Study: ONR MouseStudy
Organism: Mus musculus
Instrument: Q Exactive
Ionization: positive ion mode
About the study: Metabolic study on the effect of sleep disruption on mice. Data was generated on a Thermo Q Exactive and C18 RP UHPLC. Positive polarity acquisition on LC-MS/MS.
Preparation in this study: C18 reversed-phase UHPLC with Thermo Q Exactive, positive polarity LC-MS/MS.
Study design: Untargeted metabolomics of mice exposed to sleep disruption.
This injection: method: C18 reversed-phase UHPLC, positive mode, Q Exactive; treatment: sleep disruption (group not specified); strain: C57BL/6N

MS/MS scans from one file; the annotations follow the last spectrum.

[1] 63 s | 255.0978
>30%: 191.0814 [C10H11N2O2+ loss of CH2O2 + H2O],164.0706 [C9H10NO2+ loss of C2H5NO3],147.0916 [C9H11N2+],120.0808 [C8H10N+],116.0706 [C5H10NO2+]
5-30%: 255.0991 [C11H15N2O5+ (precursor)],237.0874 [C11H13N2O4+ loss of H2O],211.1078 [C10H15N2O3+ loss of CO2],209.0921 [C10H13N2O3+ loss of CH2O2],192.0847,192.0655 [C10H10NO3+ loss of CH5NO2],183.1128 [C9H15N2O2+ loss of C2O3],165.1022 [C9H13N2O+ loss of C2H2O4],165.0742,148.0757 [C9H10NO+],121.0841,84.9585,70.0685,70.0642 [C4H8N+],68.0485 [C4H6N+]
<5%: 148.0940,84.0795
[2] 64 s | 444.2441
>30%: 212.1029 [C9H14N3O3+],86.0965 [C5H12N+],70.0654 [C4H8N+]
5-30%: 313.1510 [C13H21N4O5+],231.0977 [C9H15N2O5+],216.0979 [C8H14N3O4+],215.1387 [C10H19N2O3+],203.1025 [C8H15N2O4+],167.0814 [C8H11N2O2+],130.0861 [C6H12NO2+],129.1017 [C6H13N2O+],116.0705 [C5H10NO2+],110.0714 [C5H8N3+],84.0809 [C5H10N+],72.0811 [C4H10N+]
<5%: 444.2428 [C19H34N5O7+ (precursor)],187.1440 [C9H19N2O2+],136.0754 [C8H10NO+],102.0550 [C4H8NO2+],87.0555 [C3H7N2O+],84.0446 [C4H6NO+],74.0604 [C3H8NO+]
[3] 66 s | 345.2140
>30%: 86.0965 [C5H12N+],72.0811 [C4H10N+],70.0655 [C4H8N+]
5-30%: 285.0981,229.1551 [C11H21N2O3+],228.1344 [C10H18N3O3+],213.1595 [C11H21N2O2+],185.1650 [C10H21N2O+],185.0921 [C8H13N2O3+],183.1127 [C9H15N2O2+],171.1494 [C9H19N2O+],147.1128 [C6H15N2O2+],143.0812 [C6H11N2O2+],136.0755 [C8H10NO+],132.1018 [C6H14NO2+],130.0861 [C6H12NO2+],129.1021 [C6H13N2O+],118.0862 [C5H12NO2+],116.0706 [C5H10NO2+],110.0712 [C5H8N3+],84.0809 [C5H10N+],84.0445 [C4H6NO+]
[4] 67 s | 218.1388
>30%: 172.1332 [C9H18NO2+ loss of CH2O2],154.1226 [C9H16NO+ loss of CH2O2 + H2O],86.0965 [C5H12N+],72.0811 [C4H10N+]
5-30%: 218.1384 [C10H20NO4+ (precursor)],200.1280 [C10H18NO3+ loss of H2O],194.9429,173.1364,155.1263,120.0807 [C8H10N+ loss of C2H10O4],118.0858 [C5H12NO2+],114.0912 [C6H12NO+],109.1011 [C8H13+],74.0603 [C3H8NO+],73.0843,69.0702 [C5H9+],60.0449 [C2H6NO+],56.0500 [C3H6N+],55.0548 [C4H7+]
<5%: 214.0013,137.0959 [C9H13O+ loss of CH7NO3],84.0808 [C5H10N+]
[5] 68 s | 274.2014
>30%: 274.2007 [C14H28NO4+ (precursor)],256.1903 [C14H26NO3+ loss of H2O],86.0965 [C5H12N+]
5-30%: 238.1802 [C14H24NO2+ loss of 2 H2O],232.9278,216.1229 [C10H18NO4+ loss of C4H10],196.1692 [C12H22NO+ loss of C2H6O3],157.1335,139.0504,137.0595 [C8H9O2+],130.0860 [C6H12NO2+],129.1021,120.0809 [C8H10N+],116.1068 [C6H14NO+],116.0706 [C5H10NO2+],100.0756 [C5H10NO+],84.9600,84.0809 [C5H10N+],72.0811 [C4H10N+],70.0655 [C4H8N+]
<5%: 264.0169,257.1932
[6] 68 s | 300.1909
>30%: 229.1543 [C11H21N2O3+ loss of C3H5NO],170.0963 [C12H12N+],158.1172 [C8H16NO2+],130.0862 [C6H12NO2+],114.0662 [C4H8N3O+],86.0965 [C5H12N+],84.0809 [C5H10N+],72.0811 [C4H10N+],70.0654 [C4H8N+]
5-30%: 209.0927,169.0973 [C8H13N2O2+],152.0343 [C7H6NO3+],142.0860 [C7H12NO2+],141.1017 [C7H13N2O+],129.1020 [C6H13N2O+],121.0647 [C8H9O+],116.0708 [C5H10NO2+],110.0713 [C5H8N3+],102.0552 [C4H8NO2+],88.0395 [C3H6NO2+],84.0445 [C4H6NO+],80.0497 [C5H6N+]
[7] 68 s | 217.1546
>30%: 172.1332 [C9H18NO2+ loss of CH3NO],154.1225 [C9H16NO+ loss of CH5NO2],86.0965 [C5H12N+],72.0810 [C4H10N+]
5-30%: 200.1282 [C10H18NO3+ loss of NH3],194.9435,120.0807 [C8H10N+ loss of C2H11NO3],109.1011 [C8H13+],84.0809 [C5H10N+]
<5%: 217.1548 [C10H21N2O3+ (precursor)],175.1187,165.0546,137.0961,130.0610,118.0860,110.0710,87.0998,73.0843,70.0655,69.0703 [C5H9+],56.0499,55.0546
[8] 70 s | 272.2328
>30%: 272.2328 [C14H30N3O2+ (precursor)],100.0756 [C5H10NO+],86.0965 [C5H12N+]
5-30%: 255.2066,156.1383,147.1127,130.0861,129.1021,84.0809 [C5H10N+],72.0810 [C4H10N+],70.0654 [C4H8N+]
<5%: 192.9108,183.1133,175.1188,171.1490,157.1331,143.1174,142.1228 [C8H16NO+],116.0709,101.0788,87.0997,69.0701 [C5H9+]
[9] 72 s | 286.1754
>30%: 86.0965 [C5H12N+],70.0654 [C4H8N+]
5-30%: 286.1765 [C13H24N3O4+ (precursor)],241.1174 [C11H17N2O4+ loss of C2H7N],173.0919 [C7H13N2O3+],155.0814 [C7H11N2O2+],147.1126 [C6H15N2O2+],130.0864 [C6H12NO2+],129.1023 [C6H13N2O+],127.0864 [C6H11N2O+],116.0706 [C5H10NO2+],110.0714 [C5H8N3+],84.0808 [C5H10N+],72.0811 [C4H10N+],69.0701 [C5H9+]
<5%: 225.0990,189.1231,143.1180 [C7H15N2O+],102.0549 [C4H8NO2+],87.0554,84.0447,71.0688
[10] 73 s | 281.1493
>30%: 281.1492 [C14H21N2O4+ (precursor)],120.0807 [C8H10N+],86.0965 [C5H12N+],84.0809 [C5H10N+],70.0654 [C4H8N+]
5-30%: 246.0753,222.0761 [C11H12NO4+ loss of C3H9N],195.1126 [C10H15N2O2+ loss of C4H6O2],170.0597 [C11H8NO+],168.1131,166.0860 [C9H12NO2+],159.0924 [C10H11N2+],147.1127 [C6H15N2O2+],136.0755 [C8H10NO+],132.0807 [C9H10N+],130.0861 [C6H12NO2+],129.1022 [C6H13N2O+],116.0707 [C5H10NO2+],87.0441 [C4H7O2+],84.0445 [C4H6NO+],72.0811 [C4H10N+],70.0289 [C3H4NO+]
[11] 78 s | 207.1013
>30%: 147.0804 [C10H11O+ loss of C2H4O2],143.0856 [C11H11+ loss of CH2O2 + H2O],119.0855 [C9H11+ loss of C3H4O3]
5-30%: 207.1010 [C12H15O3+ (precursor)],189.0908 [C12H13O2+ loss of H2O],184.9693,165.0909 [C10H13O2+ loss of C2H2O],161.0961 [C11H13O+ loss of CH2O2],153.0697 [C12H9+ loss of 3 H2O],149.0600 [C9H9O2+ loss of C3H6O],148.0837,133.1011 [C10H13+ loss of C2H2O3],129.0699 [C10H9+ loss of C2H6O3],120.0889,117.0698 [C9H9+ loss of C3H6O3],105.0699 [C8H9+],91.0542 [C7H7+],86.0965,84.9597,67.0546 [C5H7+]
<5%: 171.0804 [C12H11O+ loss of 2 H2O],128.0621
[12] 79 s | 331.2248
>30%: 331.2225 [C16H31N2O5+ (precursor)],130.0863 [C6H12NO2+],86.0965 [C5H12N+],84.0809 [C5H10N+]
5-30%: 268.1904 [C15H26NO3+ loss of CH5NO2],227.1757 [C12H23N2O2+],217.1302,199.1804 [C11H23N2O+],187.1443 [C9H19N2O2+],186.1243,185.1645 [C10H21N2O+],157.1333 [C8H17N2O+],136.0757 [C8H10NO+],131.0898,129.1022 [C6H13N2O+],116.0706 [C5H10NO2+],84.0447 [C4H6NO+],74.0603 [C3H8NO+],72.0811 [C4H10N+],70.0655 [C4H8N+]
<5%: 229.1551 [C11H21N2O3+],175.1196
[13] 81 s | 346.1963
>30%: 199.1804 [C11H23N2O+],86.0965 [C5H12N+],72.0811 [C4H10N+]
5-30%: 229.1184 [C10H17N2O4+],227.1759 [C12H23N2O2+],201.1232 [C9H17N2O3+],187.1441 [C9H19N2O2+],185.1648 [C10H21N2O+],183.1131 [C9H15N2O2+],129.1021 [C6H13N2O+],116.0706 [C5H10NO2+],102.0548 [C4H8NO2+],84.0808 [C5H10N+],84.0445 [C4H6NO+],70.0655 [C4H8N+]
<5%: 233.1497,217.1549,215.1396,130.0859,118.0861,110.0711,87.0996
[14] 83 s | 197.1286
>30%: 134.0964 [C9H12N+ loss of CH5NO2],84.0809 [C5H10N+]
5-30%: 197.1282 [C10H17N2O2+ (precursor)],174.9853,154.0863 [C8H12NO2+ loss of C2H5N],137.0597 [C8H9O2+ loss of C2H8N2],136.0756 [C8H10NO+ loss of C2H7NO],135.0999,130.0862 [C6H12NO2+ loss of C4H5N],109.0648 [C7H9O+ loss of C3H8N2O],94.0651 [C6H8N+]
<5%: 172.9520,153.1022,152.1067,152.0705 [C8H10NO2+ loss of C2H7N],151.0753,120.0807,105.0702,93.0699,85.0844,68.0498,58.0658
[15] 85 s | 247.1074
>30%: 156.0809 [C11H10N+ loss of C2H5NO3]
5-30%: 247.1085 [C13H15N2O3+ (precursor)],230.0811 [C13H12NO3+ loss of NH3],229.0972 [C13H13N2O2+ loss of H2O],202.0859 [C12H12NO2+ loss of CH3NO],188.0706 [C11H10NO2+ loss of C2H5NO],184.0758 [C12H10NO+ loss of CH5NO2],174.0912 [C11H12NO+ loss of C2H3NO2],170.0601 [C11H8NO+ loss of C2H7NO2],160.0757 [C10H10NO+ loss of C3H5NO2],157.0843,146.0601 [C9H8NO+],144.0806 [C10H10N+],132.0809 [C9H10N+],130.0651 [C9H8N+],124.0869,86.0965,85.0285 [C4H5O2+],84.0809 [C5H10N+]
<5%: 231.0848,183.0912 [C12H11N2+ loss of CH2O2 + H2O],168.0811 [C12H10N+ loss of CH5NO3]
[16] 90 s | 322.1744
>30%: 322.1736 [C14H25N3NaO4+ (precursor)],225.1208 [C9H18N2NaO3+ loss of C5H7NO],111.0440 [C6H7O2+],95.0491 [C6H7O+],86.0965 [C5H12N+],72.0811 [C4H10N+],70.0655 [C4H8N+]
5-30%: 288.0870,270.0762,263.1017 [C11H16N2NaO4+ loss of C3H9N],228.0655,209.0897 [C8H14N2NaO3+],138.0525 [C5H9NNaO2+],130.0863 [C6H12NO2+],129.1021 [C6H13N2O+],127.0866 [C6H11N2O+],120.0806 [C8H10N+],116.0704 [C5H10NO2+],110.0714 [C5H8N3+],84.0809 [C5H10N+],83.0492 [C5H7O+],60.0560
[17] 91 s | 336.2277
>30%: 336.2278 [C18H30N3O3+ (precursor)],206.1176 [C12H16NO2+]
5-30%: 207.1210,149.0597 [C9H9O2+],114.0913 [C6H12NO+],100.0757 [C5H10NO+]
<5%: 320.2051,319.1991,318.2173,220.1334,208.1232,188.1754,171.1492,150.0632,148.0755,121.0646,120.0807,101.0789,86.0965,72.0810,72.0446,58.0655
[18] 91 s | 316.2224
>30%: 86.0965 [C5H12N+]
5-30%: 227.1755 [C12H23N2O2+ loss of C3H7NO2],203.1392 [C9H19N2O3+],199.1805 [C11H23N2O+],173.1284 [C8H17N2O2+],171.1492 [C9H19N2O+],116.0706 [C5H10NO2+],87.0998,84.0809 [C5H10N+],72.0811 [C4H10N+],70.0655 [C4H8N+]
<5%: 201.1234,200.1840,199.1440,147.1128,130.0863,129.1022,118.0863,102.0550,84.0445,69.0702,60.0449
[19] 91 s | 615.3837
>30%: 615.3828 [C27H51N8O8+ (precursor)],229.1183,201.1232 [C9H17N2O3+],185.1647 [C10H21N2O+],175.1189 [C6H15N4O2+],86.0965 [C5H12N+],72.0811 [C4H10N+],70.0654 [C4H8N+]
5-30%: 301.1857,257.1608 [C11H21N4O3+],244.1657 [C11H22N3O3+],213.1597 [C11H21N2O2+],211.1077 [C10H15N2O3+],183.1129 [C9H15N2O2+],158.0926 [C6H12N3O2+],142.0974 [C6H12N3O+],129.1023 [C6H13N2O+],127.0864 [C6H11N2O+],116.0706 [C5H10NO2+],115.0866 [C5H11N2O+],84.0809 [C5H10N+],60.0561
[20] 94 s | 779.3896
>30%: 277.1179,261.1555,249.1237 [C13H17N2O3+],129.1023 [C6H13N2O+],120.0808 [C8H10N+],86.0966 [C5H12N+]
5-30%: 779.3891 [C35H55N8O12+ (precursor)],406.1592,374.2402 [C16H32N5O5+],278.1206,250.1256,244.1291,226.1188 [C10H16N3O3+],215.1396 [C10H19N2O3+],209.0925 [C10H13N2O3+],197.1285 [C10H17N2O2+],186.0911 [C12H12NO+],147.1125 [C6H15N2O2+],130.0861 [C6H12NO2+],102.0551 [C4H8NO2+],84.0810 [C5H10N+],84.0447 [C4H6NO+]
[21] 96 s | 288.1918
>30%: 143.1180 [C7H15N2O+],86.0965 [C5H12N+]
5-30%: 171.1129 [C8H15N2O2+],144.1216,129.1022 [C6H13N2O+],118.0862 [C5H12NO2+],116.0706 [C5H10NO2+],75.0556 [C2H7N2O+],72.0811 [C4H10N+],70.0655 [C4H8N+]
<5%: 282.0285,172.1165,157.0972,132.1020,130.0863,128.1070,120.0807,117.0740,110.0712,87.0998,84.0809,69.0702
[22] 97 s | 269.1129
>30%: 205.0972 [C11H13N2O2+ loss of CH2O2 + H2O],178.0862 [C10H12NO2+ loss of C2H5NO3],161.1074 [C10H13N2+],134.0964 [C9H12N+]
5-30%: 269.1129 [C12H17N2O5+ (precursor)],223.1078 [C11H15N2O3+ loss of CH2O2],206.1005,197.1284 [C10H17N2O2+ loss of C2O3],179.0898,135.0998,84.0809 [C5H10N+]
<5%: 251.1025,225.1235 [C11H17N2O3+ loss of CO2],224.1110,179.1171 [C10H15N2O+ loss of C2H2O4],162.1107,162.0914,160.0757,130.0862 [C6H12NO2+],120.0807,86.0965,70.0654
[23] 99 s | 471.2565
>30%: 357.2132 [C16H29N4O5+],243.1332 [C11H19N2O4+],242.1497 [C11H20N3O3+],226.1186 [C10H16N3O3+],195.0763 [C9H11N2O3+],101.0710 [C4H9N2O+],70.0654 [C4H8N+]
5-30%: 471.2563 [C20H35N6O7+ (precursor)],437.2024,340.1578,323.1339 [C14H19N4O5+],306.1070,305.1234,264.0975 [C12H14N3O4+],260.1600 [C11H22N3O4+],212.1029 [C9H14N3O3+],197.1283 [C10H17N2O2+],184.1080 [C8H14N3O2+],132.1018 [C6H14NO2+],115.0866 [C5H11N2O+],86.0965 [C5H12N+],84.0445 [C4H6NO+]
[24] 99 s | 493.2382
>30%: 493.2379 [C20H34N6NaO7+ (precursor)],380.1541
5-30%: 381.1567,363.1274 [C14H20N4NaO6+],335.1313,334.1489,252.0949,234.0849 [C9H13N3NaO3+],203.1023,169.0583 [C5H10N2NaO3+],155.0428 [C4H8N2NaO3+],86.0965 [C5H12N+],84.0809 [C5H10N+],72.0811 [C4H10N+],70.0654 [C4H8N+]
<5%: 362.1447,152.0316,151.0478 [C5H8N2NaO2+],120.0807 [C8H10N+],116.0707,110.0713 [C5H8N3+],84.0445
[25] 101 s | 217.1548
>30%: 146.1175 [C7H16NO2+ loss of C3H5NO],86.0965 [C5H12N+],72.0811 [C4H10N+]
5-30%: 217.1542 [C10H21N2O3+ (precursor)],157.1337 [C8H17N2O+ loss of C2H4O2],145.0759,118.0860 [C5H12NO2+ loss of C5H9NO],84.9598,84.0808 [C5H10N+],73.0844
<5%: 195.0612,194.9440,177.0501,147.1213,130.0864,110.0713,102.9703,87.0998,70.0654 [C4H8N+],69.0702,56.9653,55.0547 [C4H7+]

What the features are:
1 (255.0978): The ion is C11H15N2O5+. Likely class: Carboxylic acids and derivatives.
2 (444.2441): Ion C19H34N5O7+, likely [M+H]+ of C19H33N5O7; structure open.
3 (345.2140): Ion C15H29N4O5+, likely [M+H]+ of C15H28N4O5; structure open.
4 (218.1388): The ion is C10H20NO4+. Likely class: Carboxylic acids and derivatives.
5 (274.2014): The ion is C14H28NO4+.
Chance of each structure for C14H27NO4 [M+H]+: 2-(nonylamino)pentanedioic acid, CCCCCCCCCNC(CCC(=O)O)C(=O)O: 0.12; CC1NC(CCCCCC(O)CC(=O)O)CCC1O (in silico): 0.04; none of these: 0.84
6 (300.1909): Ion C14H26N3O4+, likely [M+H]+ of C14H25N3O4; structure open.
Chance of each structure for C14H25N3O4 [M+H]+: Ala-Ile-Pro, CCC(C)C(NC(=O)C(C)N)C(=O)N1CCCC1C(=O)O: 0.14; none of these: 0.86
7 (217.1546): Ion C10H21N2O3+, likely [M+H]+ of C10H20N2O3; structure open. Likely class: Carboxylic acids and derivatives.
8 (272.2328): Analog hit: 2-Amino-3-methyl-N-(2-morpholinoethyl)pentanamide | CCC(C)C(N)C(=O)NCCN1CCOCC1 | [M+H]+ | delta +28.0313 | +C2H4. 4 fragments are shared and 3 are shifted. Likely C14H29N3O2, observed as [M+H]+. The link is tentative.
9 (286.1754): Ion C13H24N3O4+, likely [M+H]+ of C13H23N3O4; structure open.
Chance of each structure for C13H23N3O4 [M+H]+: Gly-Pro-Ile, CCC(C)C(NC(=O)C1CCCN1C(=O)CN)C(=O)O: 0.15; Gly-Pro-Leu, CC(C)CC(NC(=O)C1CCCN1C(=O)CN)C(=O)O: 0.10; none of these: 0.75
10 (281.1493): Ion formula probably C14H21N2O4+.
11 (207.1013): The ion is C12H15O3+.
Chance of each structure for C12H14O3 [M+H]+: CC(=O)C=CC=CC=CC1CCC(=O)O1 (in silico): 0.06; 1,5,5a,6,7,8a,9,9a-octahydroazuleno[6,7-b]furan-2,8-dione, O=C1CC2CC3C(=O)CCC3CC=C2O1: 0.06; none of these: 0.88
12 (331.2248): Ion C16H31N2O5+, likely [M+H]+ of C16H30N2O5; structure open.
13 (346.1963): Ion C15H28N3O6+, likely [M+H]+ of C15H27N3O6; structure open.
14 (197.1286): The ion is C10H17N2O2+. Likely class: Carboxylic acids and derivatives.
15 (247.1074): Ion C13H15N2O3+, likely [M+H]+ of C13H14N2O3; structure open.
Chance of each structure for C13H14N2O3 [M+H]+: O=C(O)C1Cc2c([nH]c3ccccc23)C(CO)N1: 0.43; 2-amino-5-(1H-indol-3-yl)-4-oxopentanoic acid, NC(CC(=O)Cc1c[nH]c2ccccc12)C(=O)O: 0.04; none of these: 0.53
16 (322.1744): Ion C14H25N3NaO4+, likely [M+Na]+ of C14H25N3O4; structure open.
17 (336.2277): Ion C18H30N3O3+, likely [M+H]+ of C18H29N3O3; structure open. Likely class: Phenols.
Chance of each structure for C18H29N3O3 [M+H]+: CC(=O)NCCCCNCCCNC(=O)CCc1ccc(O)cc1 (in silico): 0.22; none of these: 0.78
18 (316.2224): Ion C15H30N3O4+, likely [M+H]+ of C15H29N3O4; structure open.
19 (615.3837): Ion C27H51N8O8+, likely [M+H]+ of C27H50N8O8; structure open. Likely class: Polypeptides.
Chance of each structure for C27H50N8O8 [M+H]+: CC(C)CC(NC(=O)C(NC(=O)C(N)CCC(=O)O)C(C)C)C(=O)NC(C(=O)NC(CCCNC(=N)N)C(=O)O)C(C)C (in silico): 0.11; none of these: 0.89
20 (779.3896): The ion is C35H55N8O12+. Likely class: Carboxylic acids and derivatives.
21 (288.1918): Ion C13H26N3O4+, likely [M+H]+ of C13H25N3O4; structure open.
Chance of each structure for C13H25N3O4 [M+H]+: Gly-Ile-Val, CCC(C)C(NC(=O)CN)C(=O)NC(C(=O)O)C(C)C: 0.23; Gly-Leu-Val, CC(C)CC(NC(=O)CN)C(=O)NC(C(=O)O)C(C)C: 0.07; none of these: 0.70
22 (269.1129): Ion C12H17N2O5+, likely [M+H]+ of C12H16N2O5; structure open.
Chance of each structure for C12H16N2O5 [M+H]+: NC(CCCCn1c(C=O)ccc1C(=O)O)C(=O)O (in silico): 0.18; none of these: 0.82
23 (471.2565): Ion C20H35N6O7+, likely [M+H]+ of C20H34N6O7; structure open.
Chance of each structure for C20H34N6O7 [M+H]+: CC(C)CC(NC(=O)C(CCC(N)=O)NC(=O)C1CCCN1C(=O)C(N)CC(N)=O)C(=O)O (in silico): 0.09; CCC(C)C(NC(=O)C(CCC(N)=O)NC(=O)C1CCCN1C(=O)C(N)CC(N)=O)C(=O)O (in silico): 0.04; none of these: 0.87
24 (493.2382): Ion C20H34N6NaO7+, likely [M+Na]+ of C20H34N6O7; structure open.
Chance of each structure for C20H34N6O7 [M+Na]+: CCC(C)C(NC(=O)C(CCC(N)=O)NC(=O)C1CCCN1C(=O)C(N)CC(N)=O)C(=O)O (in silico): 0.10; none of these: 0.90
25 (217.1548): Ion C10H21N2O3+, likely [M+H]+ of C10H20N2O3; structure open. Likely class: Carboxylic acids and derivatives.
Chance of each structure for C10H20N2O3 [M+H]+: Valylvaline, CC(C)C(N)C(=O)NC(C(=O)O)C(C)C: 0.17; none of these: 0.83
